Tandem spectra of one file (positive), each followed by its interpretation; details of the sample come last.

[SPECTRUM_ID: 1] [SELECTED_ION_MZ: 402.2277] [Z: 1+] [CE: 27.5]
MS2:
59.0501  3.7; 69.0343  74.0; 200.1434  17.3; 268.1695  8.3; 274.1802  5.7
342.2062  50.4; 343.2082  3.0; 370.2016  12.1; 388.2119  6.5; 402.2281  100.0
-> Composition C23H32NO5+; not identified further.

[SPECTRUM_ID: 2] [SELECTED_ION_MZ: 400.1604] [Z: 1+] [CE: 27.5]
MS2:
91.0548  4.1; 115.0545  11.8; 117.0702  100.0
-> C18H26NO9+; most likely C18H22O9 as [M+NH4]+. No structure assigned.
Possible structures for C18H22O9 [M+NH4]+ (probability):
15% O=C(O)CC(=O)OCC1OC(OCC=Cc2ccccc2)C(O)C(O)C1O (in silico)
85% not listed

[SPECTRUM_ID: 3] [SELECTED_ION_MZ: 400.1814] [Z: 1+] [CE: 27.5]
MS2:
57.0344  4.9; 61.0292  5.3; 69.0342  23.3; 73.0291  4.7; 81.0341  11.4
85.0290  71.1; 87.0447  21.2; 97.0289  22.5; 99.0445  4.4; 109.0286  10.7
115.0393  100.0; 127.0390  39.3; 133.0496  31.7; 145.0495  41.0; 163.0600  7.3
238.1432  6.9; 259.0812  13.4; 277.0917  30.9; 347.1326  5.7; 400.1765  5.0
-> Fragments: 115.0393 C5H7O3+, 85.0290 C4H5O2+. C15H30NO11+; most likely C15H26O11 as [M+NH4]+. No structure assigned.

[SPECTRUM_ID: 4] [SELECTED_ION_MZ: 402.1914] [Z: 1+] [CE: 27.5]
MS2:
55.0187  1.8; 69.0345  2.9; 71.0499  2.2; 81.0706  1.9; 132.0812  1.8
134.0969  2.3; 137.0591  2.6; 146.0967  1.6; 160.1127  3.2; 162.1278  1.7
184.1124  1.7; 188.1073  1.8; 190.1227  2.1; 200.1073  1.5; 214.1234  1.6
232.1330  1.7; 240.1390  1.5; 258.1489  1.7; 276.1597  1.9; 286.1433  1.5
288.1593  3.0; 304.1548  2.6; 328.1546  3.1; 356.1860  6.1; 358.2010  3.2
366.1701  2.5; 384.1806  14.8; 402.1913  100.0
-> C22H28NO6+; most likely C22H27NO6 as [M+H]+. No structure assigned.

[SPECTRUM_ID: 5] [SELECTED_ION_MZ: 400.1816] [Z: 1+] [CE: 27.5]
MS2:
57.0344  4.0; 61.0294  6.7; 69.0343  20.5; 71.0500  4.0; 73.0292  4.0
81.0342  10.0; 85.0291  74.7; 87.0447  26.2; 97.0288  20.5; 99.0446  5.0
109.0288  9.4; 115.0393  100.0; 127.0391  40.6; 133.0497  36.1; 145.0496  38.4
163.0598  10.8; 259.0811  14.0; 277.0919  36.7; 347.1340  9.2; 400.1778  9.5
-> Fragment formulas: 127.0391 C6H7O3+, 115.0393 C5H7O3+, 85.0291 C4H5O2+. C15H30NO11+; most likely C15H26O11 as [M+NH4]+. No structure assigned.

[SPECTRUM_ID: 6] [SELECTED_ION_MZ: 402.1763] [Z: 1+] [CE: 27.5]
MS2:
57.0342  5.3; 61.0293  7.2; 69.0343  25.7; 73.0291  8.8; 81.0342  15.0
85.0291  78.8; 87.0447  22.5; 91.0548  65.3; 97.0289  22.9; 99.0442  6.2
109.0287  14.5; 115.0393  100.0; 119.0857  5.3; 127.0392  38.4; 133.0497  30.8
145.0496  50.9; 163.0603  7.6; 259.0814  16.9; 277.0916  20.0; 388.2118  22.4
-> C18H28NO9+; most likely C18H24O9 as [M+NH4]+. No structure assigned.

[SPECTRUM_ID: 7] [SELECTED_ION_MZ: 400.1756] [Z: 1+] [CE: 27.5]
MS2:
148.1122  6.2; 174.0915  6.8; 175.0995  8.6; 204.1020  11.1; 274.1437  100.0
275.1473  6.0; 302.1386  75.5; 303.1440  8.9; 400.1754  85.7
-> Fragments: 302.1386 C17H20NO4+, 274.1437 C16H20NO3+, 204.1020 C12H14NO2+, 174.0915 C11H12NO+. C22H26NO6+; most likely C22H25NO6 as [M+H]+. No structure assigned.

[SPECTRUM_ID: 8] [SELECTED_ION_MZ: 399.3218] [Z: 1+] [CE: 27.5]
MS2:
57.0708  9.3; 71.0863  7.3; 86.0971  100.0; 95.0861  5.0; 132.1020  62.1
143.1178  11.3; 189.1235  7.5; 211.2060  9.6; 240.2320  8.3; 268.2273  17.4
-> C22H43N2O4+; most likely C22H42N2O4 as [M+H]+. No structure assigned. Likely class: Carboxylic acids and derivatives.

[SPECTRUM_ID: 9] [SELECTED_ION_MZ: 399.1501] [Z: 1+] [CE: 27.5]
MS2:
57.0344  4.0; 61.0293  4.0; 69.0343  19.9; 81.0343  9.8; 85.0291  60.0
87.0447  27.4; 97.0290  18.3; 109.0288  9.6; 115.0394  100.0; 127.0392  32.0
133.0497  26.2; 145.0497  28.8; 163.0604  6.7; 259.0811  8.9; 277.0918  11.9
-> Fragments: 145.0497 C6H9O4+, 127.0392 C6H7O3+, 115.0394 C5H7O3+, 85.0291 C4H5O2+. C15H27O12+; most likely C15H26O12 as [M+H]+. No structure assigned.

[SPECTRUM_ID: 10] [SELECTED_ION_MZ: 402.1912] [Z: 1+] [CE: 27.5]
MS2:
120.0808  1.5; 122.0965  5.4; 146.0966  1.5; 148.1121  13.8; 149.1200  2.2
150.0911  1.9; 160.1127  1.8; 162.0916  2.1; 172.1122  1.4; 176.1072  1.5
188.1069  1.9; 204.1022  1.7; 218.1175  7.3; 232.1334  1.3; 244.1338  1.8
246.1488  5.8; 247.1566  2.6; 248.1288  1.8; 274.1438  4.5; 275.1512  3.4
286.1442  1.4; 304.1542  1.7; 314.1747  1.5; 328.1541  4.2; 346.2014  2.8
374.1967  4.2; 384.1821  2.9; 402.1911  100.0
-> C22H28NO6+; most likely C22H27NO6 as [M+H]+. No structure assigned.

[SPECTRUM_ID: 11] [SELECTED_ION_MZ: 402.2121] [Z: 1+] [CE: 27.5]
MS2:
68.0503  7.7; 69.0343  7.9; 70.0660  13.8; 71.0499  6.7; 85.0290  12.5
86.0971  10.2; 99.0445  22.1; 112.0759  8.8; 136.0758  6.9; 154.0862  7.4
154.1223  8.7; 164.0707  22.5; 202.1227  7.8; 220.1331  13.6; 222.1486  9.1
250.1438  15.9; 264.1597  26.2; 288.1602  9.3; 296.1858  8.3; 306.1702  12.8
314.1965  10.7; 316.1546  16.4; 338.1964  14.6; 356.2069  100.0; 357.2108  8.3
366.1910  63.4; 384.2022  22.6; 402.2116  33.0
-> Composition C19H32NO8+; not identified further.

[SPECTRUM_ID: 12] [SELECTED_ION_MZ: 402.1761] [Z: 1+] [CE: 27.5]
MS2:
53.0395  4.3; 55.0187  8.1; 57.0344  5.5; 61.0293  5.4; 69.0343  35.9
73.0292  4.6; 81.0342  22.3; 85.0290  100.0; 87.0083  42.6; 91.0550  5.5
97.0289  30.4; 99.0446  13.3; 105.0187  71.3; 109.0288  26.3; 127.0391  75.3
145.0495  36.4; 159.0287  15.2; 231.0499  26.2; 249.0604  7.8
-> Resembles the [M+NH4]+ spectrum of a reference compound (Cc1cc(OC2OC(COC(=O)CC(=O)O)C(O)C(O)C2O)c(C(C)C)cc1O, m/z 432.1864); the precursor differs by -CH2O. Formula C18H24O9, [M+NH4]+.

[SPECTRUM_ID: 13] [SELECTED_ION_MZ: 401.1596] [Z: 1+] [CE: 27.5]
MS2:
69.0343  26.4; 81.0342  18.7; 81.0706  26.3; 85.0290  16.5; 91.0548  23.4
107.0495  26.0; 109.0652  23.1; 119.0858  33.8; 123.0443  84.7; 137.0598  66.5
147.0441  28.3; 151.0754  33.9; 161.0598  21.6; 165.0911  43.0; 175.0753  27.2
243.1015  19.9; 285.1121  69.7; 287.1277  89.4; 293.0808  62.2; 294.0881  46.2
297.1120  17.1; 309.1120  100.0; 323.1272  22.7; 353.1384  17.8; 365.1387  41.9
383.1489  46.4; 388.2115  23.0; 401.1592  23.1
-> Best ion formula, uncertain: C22H25O7+.

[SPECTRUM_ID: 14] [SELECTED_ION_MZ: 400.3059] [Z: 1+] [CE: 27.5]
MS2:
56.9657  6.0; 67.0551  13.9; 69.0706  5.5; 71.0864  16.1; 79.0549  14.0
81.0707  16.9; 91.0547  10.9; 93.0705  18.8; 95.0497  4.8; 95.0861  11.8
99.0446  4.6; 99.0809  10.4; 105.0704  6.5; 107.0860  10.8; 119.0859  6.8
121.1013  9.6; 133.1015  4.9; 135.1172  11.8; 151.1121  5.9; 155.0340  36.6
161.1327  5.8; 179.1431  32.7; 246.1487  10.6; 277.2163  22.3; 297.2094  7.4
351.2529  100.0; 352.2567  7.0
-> Fragments: 351.2529 C21H35O4+, 179.1431 C12H19O+, 155.0340 C7H7O4+, 93.0705 C7H9+. C22H42NO5+; most likely C22H38O5 as [M+NH4]+. No structure assigned. Likely class: Fatty Acyls.

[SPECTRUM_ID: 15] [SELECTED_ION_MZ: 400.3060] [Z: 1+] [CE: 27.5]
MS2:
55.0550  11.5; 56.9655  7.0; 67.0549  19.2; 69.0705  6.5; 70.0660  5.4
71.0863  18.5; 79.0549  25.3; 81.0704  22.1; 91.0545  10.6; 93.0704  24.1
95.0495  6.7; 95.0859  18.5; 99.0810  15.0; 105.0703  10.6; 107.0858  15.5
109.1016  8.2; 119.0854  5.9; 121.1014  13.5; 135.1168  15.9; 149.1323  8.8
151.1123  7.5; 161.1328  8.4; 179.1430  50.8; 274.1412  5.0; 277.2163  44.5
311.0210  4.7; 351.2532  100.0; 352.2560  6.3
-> C22H42NO5+; most likely C22H38O5 as [M+NH4]+. No structure assigned. Likely class: Fatty Acyls.

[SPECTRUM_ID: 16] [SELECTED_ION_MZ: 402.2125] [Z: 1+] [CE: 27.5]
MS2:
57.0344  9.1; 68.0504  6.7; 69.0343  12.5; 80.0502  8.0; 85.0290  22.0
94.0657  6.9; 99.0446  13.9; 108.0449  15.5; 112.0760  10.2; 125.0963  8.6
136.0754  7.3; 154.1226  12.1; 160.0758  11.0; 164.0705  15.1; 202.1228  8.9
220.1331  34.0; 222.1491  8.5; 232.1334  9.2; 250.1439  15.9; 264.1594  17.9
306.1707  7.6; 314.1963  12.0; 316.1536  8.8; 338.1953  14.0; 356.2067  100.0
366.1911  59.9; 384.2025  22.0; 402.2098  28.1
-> Composition C19H32NO8+; not identified further.

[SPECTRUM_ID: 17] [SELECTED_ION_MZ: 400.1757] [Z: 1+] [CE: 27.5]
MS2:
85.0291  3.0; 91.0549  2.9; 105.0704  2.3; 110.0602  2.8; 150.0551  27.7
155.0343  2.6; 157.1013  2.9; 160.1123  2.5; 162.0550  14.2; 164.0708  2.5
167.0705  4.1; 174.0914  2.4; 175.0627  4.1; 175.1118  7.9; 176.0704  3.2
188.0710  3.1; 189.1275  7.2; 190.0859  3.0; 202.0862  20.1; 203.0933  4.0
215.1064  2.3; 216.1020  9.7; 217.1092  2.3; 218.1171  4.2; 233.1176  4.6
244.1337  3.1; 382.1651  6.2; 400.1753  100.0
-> Composition C22H26NO6+; not identified further.

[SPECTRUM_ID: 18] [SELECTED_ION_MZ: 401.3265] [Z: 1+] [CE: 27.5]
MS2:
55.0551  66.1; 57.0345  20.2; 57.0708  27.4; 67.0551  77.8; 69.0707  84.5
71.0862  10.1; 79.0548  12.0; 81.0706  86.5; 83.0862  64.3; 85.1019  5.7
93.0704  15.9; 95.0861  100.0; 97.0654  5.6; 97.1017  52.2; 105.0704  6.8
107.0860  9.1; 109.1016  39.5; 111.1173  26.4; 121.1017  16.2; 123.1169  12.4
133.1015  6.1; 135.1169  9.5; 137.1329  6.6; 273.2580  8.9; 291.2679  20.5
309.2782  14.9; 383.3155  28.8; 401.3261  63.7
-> Composition C23H45O5+; not identified further.

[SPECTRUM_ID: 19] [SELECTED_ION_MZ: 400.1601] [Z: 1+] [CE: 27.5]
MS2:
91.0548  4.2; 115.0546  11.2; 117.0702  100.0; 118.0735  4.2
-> C18H26NO9+; most likely C18H22O9 as [M+NH4]+. No structure assigned.
Possible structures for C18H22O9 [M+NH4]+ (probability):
15% O=C(O)CC(=O)OCC1OC(OCC=Cc2ccccc2)C(O)C(O)C1O (in silico)
85% not listed

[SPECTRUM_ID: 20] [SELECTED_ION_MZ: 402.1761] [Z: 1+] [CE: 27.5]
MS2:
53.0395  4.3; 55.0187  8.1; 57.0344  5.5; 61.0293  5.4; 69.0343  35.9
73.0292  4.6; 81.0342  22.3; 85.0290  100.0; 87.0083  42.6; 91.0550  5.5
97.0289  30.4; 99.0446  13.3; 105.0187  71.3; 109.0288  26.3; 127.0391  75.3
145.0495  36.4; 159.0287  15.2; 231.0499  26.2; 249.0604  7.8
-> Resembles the [M+NH4]+ spectrum of a known compound (Cc1cc(OC2OC(COC(=O)CC(=O)O)C(O)C(O)C2O)c(C(C)C)cc1O, m/z 432.1864); the precursor differs by -CH2O. Likely C18H24O9, observed as [M+NH4]+.

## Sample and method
Organism listed for the study: Stemona japonica
MS platform: Q Exactive
Data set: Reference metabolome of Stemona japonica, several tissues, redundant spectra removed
